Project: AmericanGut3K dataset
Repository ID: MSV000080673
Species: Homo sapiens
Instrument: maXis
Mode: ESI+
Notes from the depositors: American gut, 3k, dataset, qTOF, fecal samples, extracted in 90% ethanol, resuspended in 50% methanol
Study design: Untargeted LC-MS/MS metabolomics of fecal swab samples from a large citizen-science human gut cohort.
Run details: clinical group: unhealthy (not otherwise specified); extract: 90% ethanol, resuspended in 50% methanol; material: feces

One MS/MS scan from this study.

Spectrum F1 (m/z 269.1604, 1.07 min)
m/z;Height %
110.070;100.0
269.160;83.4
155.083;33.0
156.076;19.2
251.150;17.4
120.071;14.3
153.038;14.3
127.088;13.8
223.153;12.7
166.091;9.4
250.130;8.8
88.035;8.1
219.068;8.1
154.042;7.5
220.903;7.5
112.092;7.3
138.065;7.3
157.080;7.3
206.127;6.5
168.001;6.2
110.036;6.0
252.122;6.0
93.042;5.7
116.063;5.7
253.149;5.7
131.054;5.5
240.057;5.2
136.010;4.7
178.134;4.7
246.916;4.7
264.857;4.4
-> Likely formula C12H20N4O3 ([M+H]+, ion C12H21N4O3+). (p = 0.94).
Peaks: 110.070 = C5H8N3+; 138.065 = C6H8N3O+; 156.076 = C6H10N3O2+; 178.134 = C10H16N3+ (C2H5NO3 lost); 206.127 = C11H16N3O+ (CH5NO2 lost); 223.153 = C11H19N4O+ (CH2O2 lost); 251.150 = C12H19N4O2+ (H2O lost); 269.160 = C12H21N4O3+ (precursor)
Structure candidates for C12H20N4O3 [M+H]+, most likely first: Histidinyl-Isoleucine, CCC(C)C(NC(=O)C(N)Cc1c[nH]cn1)C(=O)O: 0.18; Histidinyl-Leucine, CC(C)CC(NC(=O)C(N)Cc1c[nH]cn1)C(=O)O: 0.07; none of these: 0.75
